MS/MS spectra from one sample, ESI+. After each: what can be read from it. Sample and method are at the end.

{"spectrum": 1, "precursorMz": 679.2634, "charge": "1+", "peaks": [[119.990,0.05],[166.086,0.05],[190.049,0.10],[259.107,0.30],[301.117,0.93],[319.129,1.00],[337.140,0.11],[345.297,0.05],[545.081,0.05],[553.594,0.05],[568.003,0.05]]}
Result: No annotation. Retention 154 s.

{"spectrum": 2, "precursorMz": 493.1688, "charge": "1+", "peaks": [[163.039,0.02,"C9H7O3+"],[245.115,0.04,"C13H18NaO3+"],[271.044,0.02],[305.113,0.01],[331.129,0.01],[407.166,0.11],[431.168,0.02],[449.120,0.02],[449.179,0.43,"C21H30NaO9+ loss of CO2"],[493.168,1.00,"precursor"]]}
Result: C22H30NaO11+; most likely C22H30O11 as [M+Na]+. No structure assigned. Estimated probability 0.96. Retention 157 s.

{"spectrum": 3, "precursorMz": 542.1635, "charge": "1+", "peaks": [[124.076,0.17,"C7H10NO+"],[166.086,0.16,"C9H12NO2+"],[172.040,0.18,"C10H6NO2+"],[204.066,1.00,"C11H10NO3+"],[205.069,0.75,"C6H14NaO6+"],[206.071,0.42],[311.103,0.09],[313.118,0.18],[314.121,0.09,"C12H21NNaO7+"],[325.118,0.34],[326.122,0.58,"C13H21NNaO7+"],[327.124,0.63,"C19H19O5+"],[343.129,0.22],[344.132,0.22,"C13H23NNaO8+"],[345.135,0.32],[468.202,0.34],[510.214,0.67],[542.163,0.77,"precursor"]]}
Result: C25H29NNaO11+; most likely C25H29NO11 as [M+Na]+. No structure assigned. Likely class: Cinnamic acids and derivatives. Another ion of the same compound would help confirm this. Estimated probability 0.92. Retention 159 s.

{"spectrum": 4, "precursorMz": 699.2638, "charge": "1+", "peaks": [[98.046,0.04],[163.039,0.04],[177.055,0.04,"C10H9O3+"],[278.017,0.04],[325.116,0.06],[343.126,0.49],[346.022,0.04],[367.077,0.04,"C15H15N2O9+"],[369.107,0.19],[373.242,0.05],[379.126,0.15],[487.901,0.04],[514.161,0.05],[569.659,0.05],[601.475,0.05],[649.224,0.20],[667.238,1.00,"C34H36N4NaO9+ loss of CH4O"],[699.259,0.38,"precursor"]]}
Result: C35H40N4NaO10+; most likely C35H40N4O10 as [M+Na]+. No structure assigned. Likely class: Tetrapyrroles and derivatives. Estimated probability 0.98. Retention 187 s.
Ranked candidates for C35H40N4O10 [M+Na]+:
21% Ep-PxB-3, COC(=O)C1C(=O)c2c([nH]c(Cc3[nH]c(C=O)c(C)c3CCO)c2C)C1c1[nH]c(C=C2NC(=O)C(C(O)CO)=C2C)c(C)c1CCC(=O)O (in silico)
79% something else

{"spectrum": 5, "precursorMz": 657.2181, "charge": "1+", "peaks": [[94.998,0.05],[136.076,0.22,"C8H10NO+"],[162.055,1.00,"C9H8NO2+"],[162.078,0.06,"C7H8N5+"],[225.104,0.08],[271.108,0.21],[295.878,0.06],[299.102,0.38],[315.135,0.08],[317.113,0.94,"C22H15F2+"],[339.096,0.37],[367.095,0.07],[385.104,0.09],[452.184,0.10],[613.228,0.51,"C32H28F3N8O2+ loss of CO2"],[639.209,0.09,"C33H26F3N8O3+ loss of H2O"]]}
Result: Formula only (level 4): C33H27F3N8O4, [M+H]+. Retention 196 s.

{"spectrum": 6, "precursorMz": 472.1822, "charge": "1+", "peaks": [[81.034,0.11,"C5H5O+"],[85.029,0.70,"C4H5O2+"],[85.065,0.02],[87.008,0.17,"C3H3O3+"],[97.029,0.59,"C5H5O2+"],[99.044,0.15,"C5H7O2+"],[105.018,0.52,"C3H5O4+"],[105.034,0.12,"C7H5O+"],[109.029,0.31,"C6H5O2+"],[127.039,1.00,"C6H7O3+"],[129.018,0.05,"C5H5O4+"],[145.050,0.42,"C6H9O4+"],[147.029,0.03],[159.029,0.20,"C6H7O5+"],[189.091,0.05,"C12H13O2+"],[213.040,0.07,"C9H9O6+"],[231.050,0.21,"C9H11O7+"],[249.060,0.03]]}
Result: C21H30NO11+; most likely C21H26O11 as [M+NH4]+. No structure assigned. Estimated probability 0.99. Retention 197 s.

{"spectrum": 7, "precursorMz": 488.1772, "charge": "1+", "peaks": [[85.029,0.19,"C4H5O2+"],[87.008,0.06,"C3H3O3+"],[97.029,0.17,"C5H5O2+"],[99.044,0.05,"C5H7O2+"],[105.018,0.20,"C3H5O4+"],[109.029,0.08,"C6H5O2+"],[121.029,0.03],[127.039,0.27,"C6H7O3+"],[145.049,0.09,"C6H9O4+"],[149.024,1.00,"C8H5O3+"],[159.029,0.05,"C6H7O5+"],[205.086,0.04,"C12H13O3+"],[223.097,0.10,"C12H15O4+"],[231.050,0.05,"C9H11O7+"]]}
Result: Composition C21H30NO12+; not identified further. Likely class: Carboxylic acids and derivatives. Estimated probability 0.98. Retention 207 s.

{"spectrum": 8, "precursorMz": 207.1747, "charge": "1+", "peaks": [[83.086,0.23,"C6H11+"],[93.070,0.06,"C7H9+"],[95.086,0.08,"C7H11+"],[107.086,0.06,"C8H11+"],[109.101,0.14,"C8H13+ loss of C6H10O"],[111.081,0.39,"C7H11O+ loss of C7H12"],[119.085,0.06,"C9H11+ loss of C5H12O"],[121.101,0.05,"C9H13+ loss of C5H10O"],[123.081,0.10,"C8H11O+ loss of C6H12"],[123.117,0.18,"C9H15+ loss of C5H8O"],[133.102,0.12,"C10H13+ loss of C4H10O"],[137.096,0.05,"C9H13O+ loss of C5H10"],[149.133,0.08,"C11H17+ loss of C3H6O"],[151.112,0.21,"C10H15O+ loss of C4H8"],[165.127,0.06,"C11H17O+ loss of C3H6"],[175.039,0.04],[189.163,0.10,"C14H21+ loss of H2O"],[207.175,1.00,"precursor"]]}
Result: Composition C14H23O+; not identified further. Estimated probability 1.00. Retention 211 s.
Ranked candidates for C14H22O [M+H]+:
8% CC(=O)C(C)=CC1C(C)=CCCC1(C)C
5% alpha-Irone, CC(=O)C=CC1C(C)=CCC(C)C1(C)C
87% something else

{"spectrum": 9, "precursorMz": 210.1131, "charge": "1+", "peaks": [[107.073,0.02],[122.097,1.00,"C8H12N+ loss of C3H4O3"],[150.092,0.05,"C9H12NO+ loss of C2H4O2"],[182.118,0.22,"C10H16NO2+ loss of CO"],[210.113,0.13,"precursor"]]}
Result: C11H16NO3+; most likely C11H15NO3 as [M+H]+. No structure assigned. Estimated probability 1.00. Retention 214 s.
Ranked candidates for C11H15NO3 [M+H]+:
11% methyl 2-(3-formyl-2,5-dimethylpyrrol-1-yl)propanoate, COC(=O)C(C)n1c(C)cc(C=O)c1C
3% 2-(5-formyl-2,4-dimethyl-1H-pyrrol-3-yl)ethyl acetate, CC(=O)OCCc1c(C)[nH]c(C=O)c1C
86% something else

{"spectrum": 10, "precursorMz": 279.1594, "charge": "1+", "peaks": [[107.086,0.06,"C8H11+"],[109.065,0.06,"C7H9O+"],[135.117,0.09,"C10H15+"],[137.060,0.15,"C8H9O2+"],[145.101,0.13,"C11H13+"],[155.070,0.19,"C8H11O3+"],[173.097,0.06,"C12H13O+"],[173.133,0.06,"C13H17+"],[175.112,0.12,"C12H15O+"],[175.148,0.07,"C13H19+"],[201.091,0.08,"C13H13O2+ loss of C3H10O2"],[215.143,0.10,"C15H19O+ loss of CH2O2 + H2O"],[219.102,0.32,"C13H15O3+ loss of C3H8O"],[221.117,0.10,"C13H17O3+ loss of C3H6O"],[233.118,0.07,"C14H17O3+ loss of C2H6O"],[243.138,0.13,"C16H19O2+ loss of 2 H2O"],[261.149,1.00,"C16H21O3+ loss of H2O"],[279.159,0.08,"precursor"]]}
Result: C16H23O4+; most likely C16H22O4 as [M+H]+. No structure assigned. Estimated probability 0.98. Retention 224 s.

{"spectrum": 11, "precursorMz": 590.3556, "charge": "1+", "peaks": [[81.070,0.33,"C6H9+"],[93.070,0.25,"C7H9+"],[95.086,0.30,"C7H11+"],[107.086,0.33,"C8H11+"],[109.101,1.00,"C8H13+"],[121.101,0.39,"C9H13+"],[127.112,0.55,"C8H15O+"],[135.117,0.20,"C10H15+"],[149.133,0.65,"C11H17+"],[159.118,0.24,"C12H15+"],[161.133,0.19,"C12H17+"],[163.149,0.26,"C12H19+"],[173.133,0.24,"C13H17+"],[187.148,0.37,"C14H19+"],[203.180,0.34,"C15H23+"],[215.180,0.15,"C16H23+"],[271.242,0.33,"C20H31+"],[289.252,0.20,"C20H33O+"]]}
Result: C29H52NO11+; most likely C29H48O11 as [M+NH4]+. No structure assigned. Estimated probability 0.81. Retention 241 s.

{"spectrum": 12, "precursorMz": 331.2482, "charge": "1+", "peaks": [[75.044,1.00,"C3H7O2+"],[76.025,0.02],[81.070,0.26,"C6H9+"],[83.086,0.23,"C6H11+"],[85.101,0.39,"C6H13+"],[87.044,0.06,"C4H7O2+"],[95.086,0.92,"C7H11+"],[97.101,0.13,"C7H13+"],[109.101,0.68,"C8H13+"],[123.117,0.13,"C9H15+"],[131.071,0.45,"C6H11O3+"],[165.164,0.03],[183.175,0.74,"C12H23O+"],[209.827,0.03],[257.211,0.05,"C15H29O3+ loss of C3H6O2"],[331.247,0.20,"precursor"]]}
Result: Composition C18H35O5+; not identified further. Estimated probability 0.98. Retention 299 s.

{"spectrum": 13, "precursorMz": 366.2859, "charge": "1+", "peaks": [[75.044,0.26,"C3H7O2+"],[81.070,0.04,"C6H9+"],[83.086,0.05,"C6H11+"],[85.101,0.11,"C6H13+"],[95.086,0.26,"C7H11+"],[109.101,0.25,"C8H13+"],[131.070,0.28,"C6H11O3+"],[165.165,0.02],[183.175,0.39,"C12H23O+"],[201.185,0.11,"C12H25O2+"],[257.211,0.99,"C15H29O3+"],[331.248,1.00,"C18H35O5+ loss of H2O + NH3"]]}
Result: C18H40NO6+; most likely C18H36O6 as [M+NH4]+. No structure assigned. Likely class: Glycerolipids. Estimated probability 1.00. Retention 300 s.
Ranked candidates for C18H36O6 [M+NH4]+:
46% [3-(2,3-dihydroxypropoxy)-2-hydroxypropyl] dodecanoate, CCCCCCCCCCCC(=O)OCC(O)COCC(O)CO
4% [2-(2,3-dihydroxypropoxy)-3-hydroxypropyl] dodecanoate, CCCCCCCCCCCC(=O)OCC(CO)OCC(O)CO
50% something else

{"spectrum": 14, "precursorMz": 460.2700, "charge": "1+", "peaks": [[95.049,0.02],[113.060,0.13,"C6H9O2+"],[119.086,0.16,"C9H11+"],[131.070,0.04,"C6H11O3+"],[133.065,1.00,"C9H9O+"],[135.080,0.03],[151.076,0.02],[263.128,0.11,"C15H19O4+"],[281.139,0.17,"C15H21O5+"]]}
Result: Ion formula probably C26H38NO6+. Estimated probability 0.84. Retention 300 s.

{"spectrum": 15, "precursorMz": 752.5245, "charge": "1+", "peaks": [[81.070,0.13,"C6H9+"],[86.096,0.07,"C5H12N+"],[93.070,0.23,"C7H9+"],[107.086,0.07,"C8H11+"],[135.117,0.08,"C10H15+"],[169.026,0.09,"C4H10O5P+"],[184.074,0.81,"C5H15NO4P+"],[595.475,1.00,"C39H63O4+"]]}
Result: Lipid: PC 34:5 (C42H74NO8P, [M+H]+). Retention 351 s.

{"spectrum": 16, "precursorMz": 435.3474, "charge": "1+", "peaks": [[81.070,0.11,"C6H9+"],[83.085,0.17,"C6H11+"],[85.101,0.19,"C6H13+"],[95.086,0.09,"C7H11+"],[97.101,0.10,"C7H13+"],[119.085,0.07,"C9H11+"],[125.060,0.42,"C7H9O2+"],[153.055,1.00,"C8H9O3+"],[165.092,0.22,"C10H13O2+"],[167.071,0.06,"C9H11O3+"],[179.107,0.10,"C11H15O2+"],[189.166,0.06],[193.123,0.07,"C12H17O2+"],[207.138,0.08,"C13H19O2+"],[209.117,0.06,"C12H17O3+"],[235.134,0.07],[249.149,0.08,"C15H21O3+"],[249.186,0.07,"C16H25O2+"]]}
Result: Composition C27H47O4+; not identified further. Estimated probability 0.92. Retention 362 s.

{"spectrum": 17, "precursorMz": 782.5750, "charge": "1+", "peaks": [[79.055,0.02],[81.070,0.08,"C6H9+"],[83.085,0.02],[86.097,0.12,"C5H12N+"],[93.070,0.07,"C7H9+"],[95.086,0.08,"C7H11+"],[107.086,0.03],[109.101,0.07,"C8H13+"],[121.101,0.04,"C9H13+"],[123.117,0.02],[125.000,0.07],[135.117,0.03],[149.133,0.03],[184.074,1.00,"C9H12O4+•"],[261.222,0.09,"C18H29O+"],[325.274,0.31,"C20H37O3+"],[335.258,0.22,"C21H35O3+"],[585.488,0.09,"C38H65O4+"]]}
Result: Formula only (level 4): ion C44H80NO10+; adduct uncertain. Retention 389 s.

{"spectrum": 18, "precursorMz": 448.3795, "charge": "1+", "peaks": [[85.101,0.03],[151.076,0.04,"C9H11O2+"],[153.055,1.00,"C8H9O3+"],[165.091,0.14,"C10H13O2+"],[179.070,0.06,"C10H11O3+"],[193.086,0.16,"C11H13O3+"],[399.328,0.05],[417.337,0.34,"C27H45O3+ loss of CH5N"],[430.382,0.05]]}
Result: Composition C28H50NO3+; not identified further. Another ion of the same compound would help confirm this. Estimated probability 0.93. Retention 392 s.

{"spectrum": 19, "precursorMz": 756.5547, "charge": "1+", "peaks": [[86.097,0.11,"C5H12N+"],[125.000,0.05,"C2H6O4P+"],[184.073,1.00,"C5H15NO4P+"],[644.458,0.13,"C39H65O5P+•"]]}
Result: C42H79NO8P+; most likely C42H78NO8P as [M+H]+. No structure assigned. Likely class: Glycerophospholipids. Estimated probability 0.95. Retention 403 s.

{"spectrum": 20, "precursorMz": 826.6719, "charge": "1+", "peaks": [[81.070,0.29,"C6H9+"],[86.096,0.12,"C5H12N+"],[93.070,0.13,"C7H9+"],[95.086,0.12,"C7H11+"],[107.086,0.07,"C8H11+"],[109.102,0.06,"C8H13+"],[119.085,0.06,"C9H11+"],[121.101,0.05,"C9H13+"],[135.117,0.09,"C10H15+"],[151.076,0.42,"C9H11O2+"],[159.117,0.07,"C12H15+"],[161.133,0.10,"C12H17+"],[164.027,0.06],[184.074,1.00,"C5H15NO4P+"],[199.148,0.07,"C15H19+"],[296.679,0.06],[325.984,0.07],[643.456,0.12,"C35H66NO7P+•"]]}
Result: Level 3: PC O-40:3 | C48H92NO7P | [M+H]+. Sum composition; the individual chains are not resolved. Retention 460 s.

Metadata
Sample origin: Cucumis melo
MS platform: Q Exactive
Material: leaf 4
Treatment: Pseudomonas 1606
Dataset: bacterized plants
Tags: Bacterized plants
Repository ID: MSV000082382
